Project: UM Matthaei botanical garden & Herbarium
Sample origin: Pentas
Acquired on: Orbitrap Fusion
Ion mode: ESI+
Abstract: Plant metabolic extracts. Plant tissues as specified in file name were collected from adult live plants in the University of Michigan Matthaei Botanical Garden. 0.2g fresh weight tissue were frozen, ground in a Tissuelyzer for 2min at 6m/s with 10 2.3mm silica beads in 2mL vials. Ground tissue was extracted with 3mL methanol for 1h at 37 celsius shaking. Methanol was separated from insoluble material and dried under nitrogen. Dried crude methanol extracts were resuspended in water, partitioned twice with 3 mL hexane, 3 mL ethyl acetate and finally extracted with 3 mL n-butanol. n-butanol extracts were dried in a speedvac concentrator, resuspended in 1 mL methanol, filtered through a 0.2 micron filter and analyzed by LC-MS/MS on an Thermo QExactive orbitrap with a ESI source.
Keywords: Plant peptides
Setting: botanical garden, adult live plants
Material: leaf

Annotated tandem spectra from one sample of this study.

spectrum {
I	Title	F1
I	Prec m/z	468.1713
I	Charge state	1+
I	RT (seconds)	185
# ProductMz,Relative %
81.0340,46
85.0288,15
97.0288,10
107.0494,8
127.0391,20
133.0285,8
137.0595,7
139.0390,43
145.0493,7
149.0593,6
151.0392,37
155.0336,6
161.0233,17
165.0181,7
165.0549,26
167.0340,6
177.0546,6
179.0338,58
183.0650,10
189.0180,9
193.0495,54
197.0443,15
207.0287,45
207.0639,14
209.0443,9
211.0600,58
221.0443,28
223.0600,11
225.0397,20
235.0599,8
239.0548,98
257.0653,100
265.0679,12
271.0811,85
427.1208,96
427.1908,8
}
Likely formula C18H26O13 ([M+NH4]+, ion C18H30NO13+). Estimated probability 0.99.
Candidates for C18H26O13 [M+NH4]+, with the chance of each: COC(=O)C1=COC(OC2OC(CO)C(O)C(O)C2O)C2C1C1OC1C2(O)C(O)OC, p=0.20; other, p=0.80

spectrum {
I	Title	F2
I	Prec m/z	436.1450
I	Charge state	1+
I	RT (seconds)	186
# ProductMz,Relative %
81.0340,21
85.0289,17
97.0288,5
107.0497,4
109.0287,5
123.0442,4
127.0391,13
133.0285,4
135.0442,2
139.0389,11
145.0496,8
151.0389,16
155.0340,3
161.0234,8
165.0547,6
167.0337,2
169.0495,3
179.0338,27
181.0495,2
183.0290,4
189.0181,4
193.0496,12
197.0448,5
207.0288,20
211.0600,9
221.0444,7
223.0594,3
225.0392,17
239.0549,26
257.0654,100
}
Level 3: related to the [M+NH4]+ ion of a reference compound, COC(=O)C1=COC(OC2OC(CO)C(O)C(O)C2O)C2C(C)CC(=O)C12O, with +O -H2 (+13.9793 Da). Formula C17H22O12, [M+NH4]+. The scaffold is a hypothesis.

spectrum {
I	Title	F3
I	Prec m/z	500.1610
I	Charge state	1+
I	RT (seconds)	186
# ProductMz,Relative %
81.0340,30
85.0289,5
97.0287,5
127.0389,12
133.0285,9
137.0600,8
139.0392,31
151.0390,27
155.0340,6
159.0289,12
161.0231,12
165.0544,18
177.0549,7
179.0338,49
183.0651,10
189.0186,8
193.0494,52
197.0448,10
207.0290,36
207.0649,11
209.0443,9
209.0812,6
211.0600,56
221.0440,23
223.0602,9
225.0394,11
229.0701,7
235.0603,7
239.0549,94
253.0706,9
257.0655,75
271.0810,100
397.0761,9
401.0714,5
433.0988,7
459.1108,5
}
Composition C18H30NO15+; not identified further. Estimated probability 0.96.

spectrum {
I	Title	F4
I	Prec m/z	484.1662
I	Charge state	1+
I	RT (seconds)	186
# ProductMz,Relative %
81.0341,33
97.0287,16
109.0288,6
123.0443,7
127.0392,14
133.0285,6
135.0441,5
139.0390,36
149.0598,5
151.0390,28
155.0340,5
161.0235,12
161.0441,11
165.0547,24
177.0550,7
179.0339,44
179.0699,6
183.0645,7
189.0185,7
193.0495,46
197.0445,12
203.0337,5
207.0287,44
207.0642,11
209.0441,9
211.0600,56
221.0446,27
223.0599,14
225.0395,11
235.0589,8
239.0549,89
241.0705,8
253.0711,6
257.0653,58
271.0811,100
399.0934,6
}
Composition C18H30NO14+; not identified further. Estimated probability 0.97.

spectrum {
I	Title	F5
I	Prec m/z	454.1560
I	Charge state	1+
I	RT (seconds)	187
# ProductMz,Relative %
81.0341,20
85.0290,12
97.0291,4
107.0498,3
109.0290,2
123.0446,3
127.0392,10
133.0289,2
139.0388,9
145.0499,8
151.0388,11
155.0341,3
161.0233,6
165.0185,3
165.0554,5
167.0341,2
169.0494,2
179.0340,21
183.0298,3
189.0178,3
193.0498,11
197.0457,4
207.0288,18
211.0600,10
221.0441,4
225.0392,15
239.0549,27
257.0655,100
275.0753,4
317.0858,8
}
Likely formula C17H24O13 ([M+NH4]+, ion C17H28NO13+). Estimated probability 0.98.
Candidates for C17H24O13 [M+NH4]+, with the chance of each: COC(=O)C1=COC(OC2OC(CO)C(O)C(O)C2O)C2C1C1OC1C2(O)C(O)O, p=0.30; other, p=0.70

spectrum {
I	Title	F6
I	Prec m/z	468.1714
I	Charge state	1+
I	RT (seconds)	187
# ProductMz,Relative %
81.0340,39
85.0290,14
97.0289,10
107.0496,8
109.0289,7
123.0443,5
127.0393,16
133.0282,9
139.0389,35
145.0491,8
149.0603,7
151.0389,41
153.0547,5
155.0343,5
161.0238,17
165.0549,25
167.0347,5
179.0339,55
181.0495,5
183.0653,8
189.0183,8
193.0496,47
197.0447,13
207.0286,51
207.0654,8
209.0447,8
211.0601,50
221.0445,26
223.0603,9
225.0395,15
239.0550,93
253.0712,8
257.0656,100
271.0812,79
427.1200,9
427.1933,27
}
Composition C18H30NO13+; not identified further. Estimated probability 1.00.

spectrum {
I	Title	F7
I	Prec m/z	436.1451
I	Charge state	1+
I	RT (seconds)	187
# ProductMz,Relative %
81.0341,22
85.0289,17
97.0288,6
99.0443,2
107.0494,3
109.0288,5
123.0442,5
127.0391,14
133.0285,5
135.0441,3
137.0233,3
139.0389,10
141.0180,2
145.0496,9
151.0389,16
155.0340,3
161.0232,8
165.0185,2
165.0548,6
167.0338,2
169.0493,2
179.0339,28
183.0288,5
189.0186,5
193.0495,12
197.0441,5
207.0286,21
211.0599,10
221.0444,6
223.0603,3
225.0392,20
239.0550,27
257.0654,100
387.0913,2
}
Level 3: related to the [M+NH4]+ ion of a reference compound, COC(=O)C1=COC(OC2OC(CO)C(O)C(O)C2O)C2C(C)CC(=O)C12O, with +O -H2 (+13.9793 Da). Formula C17H22O12, [M+NH4]+. The formula is firmer than the structure.

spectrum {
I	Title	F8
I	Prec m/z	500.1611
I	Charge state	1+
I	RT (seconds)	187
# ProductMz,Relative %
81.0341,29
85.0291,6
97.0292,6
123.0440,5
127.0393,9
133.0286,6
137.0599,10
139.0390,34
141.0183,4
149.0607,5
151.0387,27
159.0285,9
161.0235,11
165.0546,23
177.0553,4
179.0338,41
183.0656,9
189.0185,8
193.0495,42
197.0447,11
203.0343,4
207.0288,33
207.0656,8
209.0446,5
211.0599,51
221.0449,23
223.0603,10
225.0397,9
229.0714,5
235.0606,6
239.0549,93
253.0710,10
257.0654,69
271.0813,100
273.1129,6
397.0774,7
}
Composition C18H30NO15+; not identified further. Estimated probability 0.96.

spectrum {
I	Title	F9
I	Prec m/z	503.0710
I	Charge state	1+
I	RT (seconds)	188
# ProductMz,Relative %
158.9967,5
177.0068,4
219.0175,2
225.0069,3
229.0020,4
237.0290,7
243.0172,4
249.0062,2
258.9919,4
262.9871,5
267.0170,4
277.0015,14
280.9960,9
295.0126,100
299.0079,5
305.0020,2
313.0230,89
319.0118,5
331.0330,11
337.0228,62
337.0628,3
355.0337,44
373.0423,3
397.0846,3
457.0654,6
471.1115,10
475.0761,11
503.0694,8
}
No annotation.

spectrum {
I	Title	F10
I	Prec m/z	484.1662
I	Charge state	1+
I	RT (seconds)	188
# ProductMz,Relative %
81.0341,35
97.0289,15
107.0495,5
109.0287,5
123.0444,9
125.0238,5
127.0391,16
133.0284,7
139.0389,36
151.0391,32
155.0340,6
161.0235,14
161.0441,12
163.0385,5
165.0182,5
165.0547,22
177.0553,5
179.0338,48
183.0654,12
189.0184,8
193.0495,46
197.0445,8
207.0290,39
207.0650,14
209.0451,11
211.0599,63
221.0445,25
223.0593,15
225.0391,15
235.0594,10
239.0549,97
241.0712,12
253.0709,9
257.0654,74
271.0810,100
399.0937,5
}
Composition C18H30NO14+; not identified further. Estimated probability 0.97.

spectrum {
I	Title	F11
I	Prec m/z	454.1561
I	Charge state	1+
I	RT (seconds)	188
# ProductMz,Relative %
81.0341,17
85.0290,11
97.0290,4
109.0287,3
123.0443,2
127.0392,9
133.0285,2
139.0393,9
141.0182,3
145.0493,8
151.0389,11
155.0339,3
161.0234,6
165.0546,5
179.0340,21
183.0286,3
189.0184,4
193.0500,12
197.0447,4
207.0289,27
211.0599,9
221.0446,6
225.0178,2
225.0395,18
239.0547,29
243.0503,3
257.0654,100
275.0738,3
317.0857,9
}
Likely formula C17H24O13 ([M+NH4]+, ion C17H28NO13+). Estimated probability 0.98.
Candidates for C17H24O13 [M+NH4]+, with the chance of each: COC(=O)C1=COC(OC2OC(CO)C(O)C(O)C2O)C2C1C1OC1C2(O)C(O)O, p=0.30; other, p=0.70

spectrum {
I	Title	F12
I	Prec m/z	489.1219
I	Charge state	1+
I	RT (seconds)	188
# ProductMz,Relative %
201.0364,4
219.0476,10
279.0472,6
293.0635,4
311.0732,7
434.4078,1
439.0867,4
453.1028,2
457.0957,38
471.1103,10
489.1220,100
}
Likely formula C18H26O14 ([M+Na]+, ion C18H26NaO14+). Estimated probability 0.94.
